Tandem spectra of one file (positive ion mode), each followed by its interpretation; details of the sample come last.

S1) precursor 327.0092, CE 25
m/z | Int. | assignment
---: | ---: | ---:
81.071 | 13.0 | C6H9+
83.086 | 8.6 | C6H11+
89.061 | 4.8 | 
95.087 | 16.6 | C7H11+
96.048 | 3.9 | 
97.102 | 8.1 | C7H13+
98.985 | 100.0 | 
109.102 | 10.9 | C8H13+
111.117 | 8.3 | C8H15+
123.081 | 4.8 | C8H11O+
123.117 | 11.2 | C9H15+
129.055 | 7.0 | 
133.101 | 4.1 | 
135.117 | 4.1 | 
147.117 | 5.0 | 
161.133 | 7.0 | 
174.993 | 30.0 | C3H9ClO4P+
207.211 | 7.6 | 
217.196 | 6.8 | 
225.223 | 5.9 | 
235.207 | 6.3 | 
243.867 | 3.1 | 
253.218 | 5.8 | 
271.227 | 15.4 | 
277.216 | 3.8 | 
285.243 | 4.0 | 
291.198 | 3.7 | 
295.228 | 4.4 | 
298.935 | 5.3 | 
Interpretation: Composition C9H19Cl3O4P+; not identified further. Class: Organic phosphoric acids and derivatives. Confidence 0.98. Elutes at 5.1 min.

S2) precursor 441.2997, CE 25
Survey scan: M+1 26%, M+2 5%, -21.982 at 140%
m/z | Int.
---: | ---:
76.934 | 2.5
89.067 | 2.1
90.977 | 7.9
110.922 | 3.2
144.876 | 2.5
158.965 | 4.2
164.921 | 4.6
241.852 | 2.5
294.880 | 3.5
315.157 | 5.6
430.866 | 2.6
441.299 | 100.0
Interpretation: No annotation. Elutes at 6.8 min.

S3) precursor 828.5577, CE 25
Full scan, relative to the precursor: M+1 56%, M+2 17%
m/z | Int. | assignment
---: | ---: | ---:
78.973 | 1.3 | 
86.097 | 5.4 | C5H12N+
92.011 | 1.5 | 
125.000 | 2.6 | 
144.877 | 1.7 | 
184.074 | 100.0 | C5H15NO4P+
228.834 | 2.7 | 
228.856 | 1.4 | 
229.258 | 1.2 | 
273.179 | 1.4 | 
309.185 | 1.6 | 
334.695 | 1.5 | 
383.738 | 1.4 | 
828.549 | 4.8 | 
Interpretation: [M+H]+ of PC 40:9, C48H78NO8P (rule-based lipid annotation). Only the total of carbons and double bonds is known. Elutes at 7.2 min.

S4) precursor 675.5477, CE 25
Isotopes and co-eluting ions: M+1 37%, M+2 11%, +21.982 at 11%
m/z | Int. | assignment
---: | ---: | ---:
86.097 | 4.1 | C5H12N+
94.048 | 1.1 | 
125.000 | 2.1 | 
184.074 | 100.0 | C5H15NO4P+
636.349 | 1.2 | 
675.542 | 1.3 | C37H76N2O6P+ (precursor)
Interpretation: Lipid: SM 32:1;O2 (C37H75N2O6P, [M+H]+). Elutes at 7.6 min.

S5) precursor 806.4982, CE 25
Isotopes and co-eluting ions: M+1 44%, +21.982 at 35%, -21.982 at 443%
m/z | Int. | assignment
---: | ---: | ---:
86.097 | 4.3 | C5H12N+
95.086 | 1.3 | 
110.022 | 4.5 | C3H5NNaO2+
120.967 | 14.2 | 
125.000 | 1.2 | 
184.074 | 72.0 | 
185.078 | 4.3 | 
203.181 | 1.0 | 
207.999 | 100.0 | C3H8NNaO6P+
313.275 | 7.1 | 
415.224 | 1.3 | 
463.222 | 1.7 | 
599.507 | 11.3 | 
621.488 | 33.3 | 
719.463 | 6.1 | 
Interpretation: [M+Na]+ of PS 36:4, C42H74NO10P. Another ion of the same compound would help confirm this. Confidence 0.91. Elutes at 8.1 min.

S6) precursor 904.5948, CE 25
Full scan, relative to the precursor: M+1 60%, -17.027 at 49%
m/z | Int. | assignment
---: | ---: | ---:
81.071 | 5.9 | C6H9+
93.070 | 2.8 | 
95.086 | 5.3 | C7H11+
121.102 | 3.9 | 
135.117 | 6.0 | C10H15+
163.148 | 3.6 | 
218.177 | 3.4 | 
265.254 | 4.5 | C18H33O+
603.536 | 7.8 | 
604.537 | 18.7 | 
605.538 | 5.8 | 
616.893 | 3.4 | 
627.537 | 100.0 | 
779.534 | 3.1 | 
Interpretation: [M+NH4]+ of PI 38:4, C47H83O13P (rule-based lipid annotation). Sum composition; the individual chains are not resolved. Elutes at 8.5 min.

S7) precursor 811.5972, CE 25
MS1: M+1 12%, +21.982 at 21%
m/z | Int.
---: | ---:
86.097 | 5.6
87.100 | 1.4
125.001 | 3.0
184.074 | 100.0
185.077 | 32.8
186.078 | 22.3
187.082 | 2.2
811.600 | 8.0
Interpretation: Unknown. Elutes at 9.2 min.

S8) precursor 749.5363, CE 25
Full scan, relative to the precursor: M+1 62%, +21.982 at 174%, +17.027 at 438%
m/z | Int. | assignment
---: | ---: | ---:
81.071 | 6.1 | C6H9+
83.086 | 5.7 | C6H11+
85.102 | 2.7 | 
95.086 | 8.1 | C7H11+
97.102 | 3.7 | 
109.102 | 5.9 | C8H13+
111.118 | 1.7 | 
121.101 | 1.5 | 
123.117 | 2.3 | 
135.070 | 1.7 | 
135.118 | 2.1 | 
137.133 | 2.1 | 
239.237 | 3.4 | 
239.901 | 1.4 | 
265.253 | 5.1 | 
313.276 | 3.5 | 
339.290 | 4.8 | 
344.848 | 1.6 | 
540.330 | 1.5 | 
577.522 | 100.0 | C37H69O4+
749.534 | 1.8 | C40H78O10P+ (precursor)
Interpretation: Ion C40H78O10P+, likely [M+H]+ of C40H77O10P; structure open. Class: Glycerophospholipids. Confidence 0.97. Elutes at 9.2 min.

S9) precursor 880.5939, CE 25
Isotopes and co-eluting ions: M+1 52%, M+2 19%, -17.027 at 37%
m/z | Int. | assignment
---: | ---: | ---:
81.071 | 4.4 | C6H9+
83.087 | 1.7 | 
85.102 | 1.4 | 
86.097 | 1.1 | 
95.087 | 4.5 | C7H11+
97.102 | 1.5 | 
109.102 | 3.3 | 
111.118 | 1.2 | 
121.102 | 1.2 | 
123.118 | 2.5 | 
137.133 | 1.1 | 
146.982 | 2.6 | 
150.877 | 1.3 | 
161.134 | 1.0 | 
226.804 | 1.1 | 
263.239 | 2.5 | 
267.269 | 1.8 | 
305.981 | 3.4 | 
337.276 | 1.1 | 
341.308 | 2.0 | 
597.488 | 1.9 | 
598.494 | 1.3 | 
603.537 | 100.0 | C39H71O4+
721.480 | 1.2 | 
722.485 | 1.1 | 
780.556 | 1.5 | 
782.562 | 1.7 | 
793.470 | 1.5 | 
Interpretation: Ion C45H87NO13P+, likely [M+NH4]+ of C45H83O13P; structure open. Class: Glycerophospholipids. Confidence 0.96. Elutes at 9.2 min.

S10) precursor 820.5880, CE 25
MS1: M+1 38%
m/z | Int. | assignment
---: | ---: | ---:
86.097 | 6.2 | C5H12N+
125.000 | 2.5 | 
146.982 | 1.8 | 
184.074 | 100.0 | C5H15NO4P+
502.332 | 1.8 | 
597.488 | 1.3 | 
598.492 | 1.0 | 
820.591 | 5.4 | C47H83NO8P+ (precursor)
Interpretation: Composition C47H83NO8P+; not identified further. Class: Glycerophospholipids. Confidence 0.99. Elutes at 9.3 min.

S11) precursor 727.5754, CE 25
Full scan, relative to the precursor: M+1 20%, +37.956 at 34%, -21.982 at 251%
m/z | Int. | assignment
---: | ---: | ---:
86.098 | 14.3 | C5H12N+
146.982 | 32.1 | C2H5NaO4P+
326.677 | 3.2 | 
522.529 | 7.5 | C34H68NO2+
544.508 | 84.9 | 
668.503 | 100.0 | C36H72NNaO6P+
688.485 | 3.1 | 
727.576 | 48.6 | C39H81N2NaO6P+ (precursor)
Interpretation: Ion C39H81N2NaO6P+, likely [M+Na]+ of C39H81N2O6P; structure open. Class: Sphingolipids. Confidence 0.94. Elutes at 9.4 min.

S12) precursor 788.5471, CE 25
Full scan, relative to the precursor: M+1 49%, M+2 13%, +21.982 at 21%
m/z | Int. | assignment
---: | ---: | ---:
79.055 | 1.2 | 
81.071 | 6.4 | C6H9+
83.086 | 2.8 | 
85.102 | 2.2 | 
88.040 | 1.0 | 
93.071 | 1.6 | 
95.086 | 7.5 | C7H11+
97.102 | 2.4 | 
107.086 | 1.2 | 
109.102 | 4.3 | C8H13+
111.117 | 1.0 | 
120.967 | 12.6 | 
123.117 | 3.0 | 
133.102 | 1.2 | 
135.117 | 1.3 | 
137.134 | 1.1 | 
147.117 | 1.4 | 
150.879 | 1.4 | 
164.009 | 23.7 | 
184.074 | 15.9 | 
185.077 | 6.7 | 
186.079 | 6.1 | C8H12NO4+
263.238 | 3.8 | 
267.270 | 2.5 | 
337.275 | 2.3 | 
339.291 | 2.7 | 
341.307 | 2.6 | 
350.271 | 3.3 | 
603.537 | 100.0 | 
625.521 | 9.2 | C34H74O7P+
647.503 | 49.5 | 
665.518 | 2.4 | 
745.481 | 16.3 | 
Interpretation: Fragments are those of a phosphatidylserine. Mass fits PS 36:2, C42H78NO10P, as [M+H]+. Elutes at 9.4 min.

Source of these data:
Sample origin: Mus musculus
Acquired on: Thermo Q Exactive Plus Orbitrap
Sample metadata: genotype: wild type; time: 16 weeks; material: liver; treatment: high-fat diet; method: positive mode, reversed phase C18; chromatography: Reversed phase; ACQUITY UPLC CSH C18 (100 x 2.1mm,1.7um)
Project: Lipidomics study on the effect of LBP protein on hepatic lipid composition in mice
